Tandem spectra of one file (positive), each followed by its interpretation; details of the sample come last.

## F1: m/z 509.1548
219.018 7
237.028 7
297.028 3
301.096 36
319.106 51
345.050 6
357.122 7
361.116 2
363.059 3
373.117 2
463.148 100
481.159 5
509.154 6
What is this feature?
No annotation. Retention 4.0 min.

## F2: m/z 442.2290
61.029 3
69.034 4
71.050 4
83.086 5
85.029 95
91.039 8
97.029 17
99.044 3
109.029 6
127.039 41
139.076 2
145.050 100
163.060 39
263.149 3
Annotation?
C18H36NO11+; most likely C18H32O11 as [M+NH4]+. No structure assigned. Class: Fatty Acyls. Retention 4.0 min.
Peaks:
83.086: C6H11+
85.029: C4H5O2+
91.039: C3H7O3+
97.029: C5H5O2+
109.029: C6H5O2+
127.039: C6H7O3+
145.050: C6H9O4+
163.060: C6H11O5+

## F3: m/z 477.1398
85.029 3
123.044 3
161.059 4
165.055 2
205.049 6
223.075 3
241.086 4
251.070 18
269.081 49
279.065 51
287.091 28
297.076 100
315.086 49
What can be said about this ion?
The ion is C23H25O11+. Retention 4.1 min.
Peaks:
161.059: C10H9O2+
205.049: C11H9O4+
241.086: C15H13O3+
251.070: C16H11O3+
269.081: C16H13O4+
279.065: C17H11O4+ (C6H14O7 lost)
287.091: C16H15O5+ (C7H10O6 lost)
297.076: C17H13O5+ (C6H12O6 lost)
315.086: C17H15O6+ (C6H10O5 lost)

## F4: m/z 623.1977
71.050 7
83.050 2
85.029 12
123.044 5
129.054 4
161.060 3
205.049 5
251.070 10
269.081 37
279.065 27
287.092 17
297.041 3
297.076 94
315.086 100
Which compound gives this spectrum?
The ion is C29H35O15+. Retention 4.1 min.
Peaks:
71.050: C4H7O+
85.029: C4H5O2+
123.044: C7H7O2+
129.054: C6H9O3+
205.049: C11H9O4+
251.070: C16H11O3+
269.081: C16H13O4+
279.065: C17H11O4+
287.092: C16H15O5+
297.076: C17H13O5+
315.086: C17H15O6+

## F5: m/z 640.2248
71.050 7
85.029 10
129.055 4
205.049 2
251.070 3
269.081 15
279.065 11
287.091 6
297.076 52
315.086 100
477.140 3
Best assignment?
C29H38NO15+; most likely C29H34O15 as [M+NH4]+. No structure assigned. Retention 4.1 min.
Peaks:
71.050: C4H7O+
85.029: C4H5O2+
129.055: C6H9O3+
269.081: C16H13O4+
279.065: C17H11O4+
287.091: C16H15O5+
297.076: C17H13O5+
315.086: C17H15O6+

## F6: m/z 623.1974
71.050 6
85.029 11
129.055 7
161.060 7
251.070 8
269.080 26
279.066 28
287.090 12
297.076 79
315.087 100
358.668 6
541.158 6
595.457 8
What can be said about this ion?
The ion is C29H35O15+. Retention 4.1 min.
Peaks:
71.050: C4H7O+
85.029: C4H5O2+
129.055: C6H9O3+
161.060: C10H9O2+
269.080: C16H13O4+
279.066: C17H11O4+
297.076: C17H13O5+
315.087: C17H15O6+

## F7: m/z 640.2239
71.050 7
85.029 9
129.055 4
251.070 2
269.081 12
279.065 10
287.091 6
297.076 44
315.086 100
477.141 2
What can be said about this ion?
C29H38NO15+; most likely C29H34O15 as [M+NH4]+. No structure assigned. Retention 4.1 min.
Peaks:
71.050: C4H7O+
85.029: C4H5O2+
269.081: C16H13O4+
279.065: C17H11O4+
287.091: C16H15O5+
297.076: C17H13O5+
315.086: C17H15O6+

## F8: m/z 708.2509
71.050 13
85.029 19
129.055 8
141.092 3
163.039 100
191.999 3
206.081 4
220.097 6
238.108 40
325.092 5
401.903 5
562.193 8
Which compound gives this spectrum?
C33H42NO16+; most likely C33H41NO16 as [M+H]+. No structure assigned. Retention 4.1 min.
Peaks:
71.050: C4H7O+
85.029: C4H5O2+
129.055: C6H9O3+
163.039: C9H7O3+
220.097: C12H14NO3+
238.108: C12H16NO4+
325.092: C15H17O8+
562.193: C27H32NO12+ (C6H10O4 lost)

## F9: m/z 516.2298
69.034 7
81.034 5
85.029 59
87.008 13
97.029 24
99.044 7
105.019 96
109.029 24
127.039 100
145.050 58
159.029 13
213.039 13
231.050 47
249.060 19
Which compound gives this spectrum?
C20H38NO14+; most likely C20H34O14 as [M+NH4]+. No structure assigned. Retention 4.1 min.
Peaks:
69.034: C4H5O+
81.034: C5H5O+
85.029: C4H5O2+
87.008: C3H3O3+
97.029: C5H5O2+
99.044: C5H7O2+
105.019: C3H5O4+
109.029: C6H5O2+
127.039: C6H7O3+
145.050: C6H9O4+
159.029: C6H7O5+
213.039: C9H9O6+
231.050: C9H11O7+
249.060: C9H13O8+

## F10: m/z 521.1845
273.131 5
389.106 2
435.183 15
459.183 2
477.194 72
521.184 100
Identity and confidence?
C20H34NaO14+; most likely C20H34O14 as [M+Na]+. No structure assigned. Another ion of the same compound would help confirm this. Retention 4.1 min.
Peaks:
273.131: C11H22NaO6+
435.183: C17H32NaO11+ (C3H2O3 lost)
477.194: C19H34NaO12+ (CO2 lost)
521.184: C20H34NaO14+ precursor

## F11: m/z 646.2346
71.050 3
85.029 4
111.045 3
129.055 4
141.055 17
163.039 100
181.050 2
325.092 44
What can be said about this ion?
C28H40NO16+; most likely C28H36O16 as [M+NH4]+. No structure assigned. Retention 4.2 min.
Peaks:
129.055: C6H9O3+
141.055: C7H9O3+
163.039: C9H7O3+
325.092: C15H17O8+

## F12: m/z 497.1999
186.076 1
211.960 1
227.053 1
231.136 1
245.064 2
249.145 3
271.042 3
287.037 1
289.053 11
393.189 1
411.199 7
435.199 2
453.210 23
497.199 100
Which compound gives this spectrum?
C22H34NaO11+; most likely C22H34O11 as [M+Na]+. No structure assigned. Retention 4.2 min.
Peaks:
227.053: C8H12NaO6+
245.064: C8H14NaO7+
289.053: C9H14NaO9+
411.199: C19H32NaO8+ (C3H2O3 lost)
435.199: C21H32NaO8+ (CH2O3 lost)
453.210: C21H34NaO9+ (CO2 lost)
497.199: C22H34NaO11+ precursor

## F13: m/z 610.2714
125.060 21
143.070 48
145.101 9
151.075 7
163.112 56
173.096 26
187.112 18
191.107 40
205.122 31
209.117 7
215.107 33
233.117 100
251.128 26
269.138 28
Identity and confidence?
C26H44NO15+; most likely C26H40O15 as [M+NH4]+. No structure assigned. Retention 4.2 min.
Peaks:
125.060: C7H9O2+
143.070: C7H11O3+
145.101: C11H13+
151.075: C9H11O2+
163.112: C11H15O+
173.096: C12H13O+
187.112: C13H15O+
191.107: C12H15O2+
205.122: C13H17O2+
209.117: C12H17O3+
215.107: C14H15O2+
233.117: C14H17O3+
251.128: C14H19O4+
269.138: C14H21O5+

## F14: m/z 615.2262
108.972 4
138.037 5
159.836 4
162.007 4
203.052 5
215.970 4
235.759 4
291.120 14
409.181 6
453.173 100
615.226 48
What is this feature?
C26H40NaO15+; most likely C26H40O15 as [M+Na]+. No structure assigned. Retention 4.2 min.
Peaks:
291.120: C14H20NaO5+
453.173: C20H30NaO10+ (C6H10O5 lost)
615.226: C26H40NaO15+ precursor

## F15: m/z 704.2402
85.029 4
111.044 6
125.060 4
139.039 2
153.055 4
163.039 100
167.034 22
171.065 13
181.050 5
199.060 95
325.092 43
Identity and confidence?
C30H42NO18+; most likely C30H38O18 as [M+NH4]+. No structure assigned. Retention 4.2 min.
Peaks:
111.044: C6H7O2+
125.060: C7H9O2+
153.055: C8H9O3+
163.039: C9H7O3+
167.034: C8H7O4+
171.065: C8H11O4+
181.050: C9H9O4+
199.060: C9H11O5+
325.092: C15H17O8+

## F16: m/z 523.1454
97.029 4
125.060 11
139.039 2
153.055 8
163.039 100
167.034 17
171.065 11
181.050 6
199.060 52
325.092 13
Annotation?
C24H27O13+; most likely C24H26O13 as [M+H]+. No structure assigned. Retention 4.2 min.
Peaks:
97.029: C5H5O2+
125.060: C7H9O2+
153.055: C8H9O3+
163.039: C9H7O3+
167.034: C8H7O4+
171.065: C8H11O4+
181.050: C9H9O4+
199.060: C9H11O5+
325.092: C15H17O8+ (C9H10O5 lost)

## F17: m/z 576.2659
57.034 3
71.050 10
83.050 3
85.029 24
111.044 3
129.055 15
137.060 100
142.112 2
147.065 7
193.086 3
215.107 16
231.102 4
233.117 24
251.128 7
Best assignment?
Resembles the [M+NH4]+ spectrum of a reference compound (CC1=C2C(OC3OC(CO)C(O)C(O)C3O)OC=CC2(OC2OC(C)C(O)C(O)C2O)C(=O)C1, m/z 508.2025); the precursor differs by +C5H8. So [M+NH4]+ of C26H38O13. The scaffold is a hypothesis. Retention 4.2 min.
Peaks:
71.050: C4H7O+
83.050: C5H7O+
85.029: C4H5O2+
111.044: C6H7O2+
129.055: C6H9O3+
137.060: C8H9O2+
215.107: C14H15O2+
231.102: C14H15O3+
233.117: C14H17O3+
251.128: C14H19O4+

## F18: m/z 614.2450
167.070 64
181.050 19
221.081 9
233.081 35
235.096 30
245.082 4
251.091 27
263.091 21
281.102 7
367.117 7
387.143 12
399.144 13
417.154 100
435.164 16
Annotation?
C28H40NO14+; most likely C28H36O14 as [M+NH4]+. No structure assigned. Class: Lignan glycosides. Retention 4.3 min.
Peaks:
167.070: C9H11O3+
181.050: C9H9O4+
221.081: C12H13O4+
233.081: C13H13O4+
235.096: C13H15O4+
245.082: C14H13O4+
251.091: C13H15O5+
263.091: C14H15O5+
281.102: C14H17O6+
387.143: C21H23O7+
417.154: C22H25O8+ (C6H15NO6 lost)
Chance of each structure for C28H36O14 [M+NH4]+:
COc1cc(C2OCC(C(=O)c3c(OC)cc(OC4OC(CO)C(O)C(O)C4O)cc3OC)C2CO)cc(OC)c1O 6%
COc1cc(C2OC(C(=O)c3cc(OC)c(OC4OC(CO)C(O)C(O)C4O)c(OC)c3)CC2CO)cc(OC)c1O 6%
COc1cc(C2OCC3(OC4OC(CO)C(O)C(O)C4O)C(c4cc(OC)c(O)c(OC)c4)OCC23)cc(OC)c1O 5%
other 83%

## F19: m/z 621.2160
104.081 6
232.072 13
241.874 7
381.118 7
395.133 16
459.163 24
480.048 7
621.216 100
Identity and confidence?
C28H38NaO14+; most likely C28H38O14 as [M+Na]+. No structure assigned. Class: Lignan glycosides. Retention 4.3 min.
Peaks:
232.072: C11H13NaO4+•
381.118: C18H21O9+
395.133: C17H24NaO9+
459.163: C22H28NaO9+ (C6H10O5 lost)
621.216: C28H38NaO14+ precursor
Chance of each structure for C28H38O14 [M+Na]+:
COc1cc(C=CCO)cc(OC)c1OC(CO)C(O)c1cc(OC)c(OC2OC(CO)C(O)C(O)C2O)c(OC)c1 44%
COc1cc(C(O)C(COC2OC(CO)C(O)C(O)C2O)Oc2c(OC)cc(CC=CO)cc2OC)cc(OC)c1O 4%
COc1cc(OC(CO)C(O)c2cc(OC)c(OC3OC(CO)C(O)C(O)C3O)c(OC)c2)c(OC)cc1C=CCO 4%
other 48%

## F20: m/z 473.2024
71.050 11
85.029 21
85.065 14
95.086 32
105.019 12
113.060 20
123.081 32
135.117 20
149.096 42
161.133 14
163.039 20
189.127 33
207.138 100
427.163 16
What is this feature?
C22H33O11+; most likely C22H32O11 as [M+H]+. No structure assigned. Retention 4.3 min.
Peaks:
71.050: C4H7O+
85.029: C4H5O2+
85.065: C5H9O+
95.086: C7H11+
105.019: C3H5O4+
113.060: C6H9O2+
123.081: C8H11O+
135.117: C10H15+
149.096: C10H13O+
161.133: C12H17+
163.039: C9H7O3+
189.127: C13H17O+
207.138: C13H19O2+

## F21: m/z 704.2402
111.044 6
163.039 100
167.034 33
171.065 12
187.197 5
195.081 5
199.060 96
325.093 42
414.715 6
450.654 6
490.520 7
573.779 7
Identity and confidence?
C30H42NO18+; most likely C30H38O18 as [M+NH4]+. No structure assigned. Retention 4.3 min.
Peaks:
111.044: C6H7O2+
163.039: C9H7O3+
167.034: C8H7O4+
171.065: C8H11O4+
195.081: C14H11O+
199.060: C9H11O5+
325.093: C15H17O8+

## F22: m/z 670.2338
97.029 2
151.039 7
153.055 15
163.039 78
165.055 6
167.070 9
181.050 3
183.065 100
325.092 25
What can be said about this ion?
C30H40NO16+; most likely C30H36O16 as [M+NH4]+. No structure assigned. Retention 4.4 min.
Peaks:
151.039: C8H7O3+
153.055: C8H9O3+
163.039: C9H7O3+
165.055: C9H9O3+
167.070: C9H11O3+
183.065: C9H11O4+
325.092: C15H17O8+

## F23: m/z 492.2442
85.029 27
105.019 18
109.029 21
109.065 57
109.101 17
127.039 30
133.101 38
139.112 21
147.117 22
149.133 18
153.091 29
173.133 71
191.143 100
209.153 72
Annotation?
C22H38NO11+; most likely C22H34O11 as [M+NH4]+. No structure assigned. Retention 4.4 min.
Peaks:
85.029: C4H5O2+
105.019: C3H5O4+
109.029: C6H5O2+
109.065: C7H9O+
109.101: C8H13+
127.039: C6H7O3+
133.101: C10H13+
139.112: C9H15O+
147.117: C11H15+
149.133: C11H17+
153.091: C9H13O2+
173.133: C13H17+
191.143: C13H19O+
209.153: C13H21O2+

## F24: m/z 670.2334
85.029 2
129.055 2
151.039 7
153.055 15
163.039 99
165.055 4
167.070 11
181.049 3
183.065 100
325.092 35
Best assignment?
C30H40NO16+; most likely C30H36O16 as [M+NH4]+. No structure assigned. Retention 4.4 min.
Peaks:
151.039: C8H7O3+
153.055: C8H9O3+
163.039: C9H7O3+
165.055: C9H9O3+
167.070: C9H11O3+
183.065: C9H11O4+
325.092: C15H17O8+

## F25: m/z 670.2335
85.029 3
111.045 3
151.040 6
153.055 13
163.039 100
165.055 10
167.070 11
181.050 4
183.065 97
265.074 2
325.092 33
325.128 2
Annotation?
C30H40NO16+; most likely C30H36O16 as [M+NH4]+. No structure assigned. Retention 4.4 min.
Peaks:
151.040: C8H7O3+
153.055: C8H9O3+
163.039: C9H7O3+
165.055: C9H9O3+
167.070: C9H11O3+
183.065: C9H11O4+
325.092: C15H17O8+

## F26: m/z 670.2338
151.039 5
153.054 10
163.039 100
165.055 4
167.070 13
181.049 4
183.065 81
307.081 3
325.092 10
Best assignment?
C30H40NO16+; most likely C30H36O16 as [M+NH4]+. No structure assigned. Retention 4.5 min.
Peaks:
151.039: C8H7O3+
153.054: C8H9O3+
163.039: C9H7O3+
165.055: C9H9O3+
167.070: C9H11O3+
183.065: C9H11O4+
325.092: C15H17O8+

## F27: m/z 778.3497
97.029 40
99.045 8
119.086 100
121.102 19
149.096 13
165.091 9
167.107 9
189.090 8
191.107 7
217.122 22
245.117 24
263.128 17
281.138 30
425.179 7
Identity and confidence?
C35H56NO18+; most likely C35H52O18 as [M+NH4]+. No structure assigned. Retention 4.7 min.
Peaks:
97.029: C5H5O2+
99.045: C5H7O2+
119.086: C9H11+
121.102: C9H13+
149.096: C10H13O+
165.091: C10H13O2+
167.107: C10H15O2+
189.090: C12H13O2+
191.107: C12H15O2+
217.122: C14H17O2+
245.117: C15H17O3+
263.128: C15H19O4+

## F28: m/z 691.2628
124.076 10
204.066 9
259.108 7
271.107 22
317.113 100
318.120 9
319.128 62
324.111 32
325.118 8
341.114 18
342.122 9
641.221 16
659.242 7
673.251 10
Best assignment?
C35H39N4O11+; most likely C35H38N4O11 as [M+H]+. No structure assigned. Retention 4.7 min.
Peaks:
124.076: C7H10NO+
204.066: C11H10NO3+
259.108: C14H15N2O3+
317.113: C16H17N2O5+
319.128: C16H19N2O5+
324.111: C18H16N2O4+•
325.118: C18H17N2O4+
341.114: C18H17N2O5+
673.251: C35H37N4O10+ (H2O lost)

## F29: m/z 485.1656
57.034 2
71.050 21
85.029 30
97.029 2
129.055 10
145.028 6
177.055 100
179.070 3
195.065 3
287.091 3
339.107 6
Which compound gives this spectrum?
The ion is C22H29O12+. Retention 4.7 min.
Peaks:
71.050: C4H7O+
85.029: C4H5O2+
129.055: C6H9O3+
145.028: C9H5O2+
177.055: C10H9O3+
339.107: C16H19O8+ (C6H10O4 lost)

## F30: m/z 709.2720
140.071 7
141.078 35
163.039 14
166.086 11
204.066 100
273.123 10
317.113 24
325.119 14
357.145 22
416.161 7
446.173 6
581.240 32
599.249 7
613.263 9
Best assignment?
The ion is C35H41N4O12+. Another ion of the same compound would help confirm this. Retention 4.8 min.
Peaks:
140.071: C7H10NO2+
163.039: C9H7O3+
166.086: C9H12NO2+
204.066: C11H10NO3+
273.123: C15H17N2O3+
317.113: C16H17N2O5+
325.119: C18H17N2O4+
357.145: C19H21N2O5+
416.161: C24H22N3O4+
446.173: C25H24N3O5+
599.249: C32H39O11+ (C3H2N4O lost)

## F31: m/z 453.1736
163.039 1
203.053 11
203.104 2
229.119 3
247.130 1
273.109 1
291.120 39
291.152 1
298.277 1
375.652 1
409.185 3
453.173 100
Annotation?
C20H30NaO10+; most likely C20H30O10 as [M+Na]+. No structure assigned. Retention 4.8 min.
Peaks:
203.053: C6H12NaO6+
203.104: C11H16NaO2+
291.120: C14H20NaO5+ (C6H10O5 lost)
409.185: C19H30NaO8+ (CO2 lost)
453.173: C20H30NaO10+ precursor

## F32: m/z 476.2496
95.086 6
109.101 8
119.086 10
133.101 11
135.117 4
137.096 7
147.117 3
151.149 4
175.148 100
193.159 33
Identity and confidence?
C22H38NO10+; most likely C22H34O10 as [M+NH4]+. No structure assigned. Retention 4.8 min.
Peaks:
95.086: C7H11+
109.101: C8H13+
119.086: C9H11+
133.101: C10H13+
135.117: C10H15+
137.096: C9H13O+
151.149: C11H19+
175.148: C13H19+
193.159: C13H21O+
Chance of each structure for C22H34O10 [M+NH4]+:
CC1=CC(=O)CC(C)(C)C1CCC(C)OC1OC(COC(=O)CC(=O)O)C(O)C(O)C1O 26%
other 74%

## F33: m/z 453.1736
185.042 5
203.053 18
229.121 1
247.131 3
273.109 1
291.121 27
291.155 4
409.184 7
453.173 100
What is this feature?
C20H30NaO10+; most likely C20H30O10 as [M+Na]+. No structure assigned. Retention 4.8 min.
Peaks:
185.042: C6H10NaO5+
203.053: C6H12NaO6+
229.121: C13H18NaO2+
247.131: C13H20NaO3+
291.121: C14H20NaO5+ (C6H10O5 lost)
409.184: C19H30NaO8+ (CO2 lost)
453.173: C20H30NaO10+ precursor

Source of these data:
Organism: Acanthus mollis
Instrument: Orbitrap Fusion
Study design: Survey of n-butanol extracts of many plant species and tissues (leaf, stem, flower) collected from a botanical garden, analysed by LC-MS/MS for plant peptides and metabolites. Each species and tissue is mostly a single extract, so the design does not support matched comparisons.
Setting: botanical garden, adult live plants
Material: leaf
Data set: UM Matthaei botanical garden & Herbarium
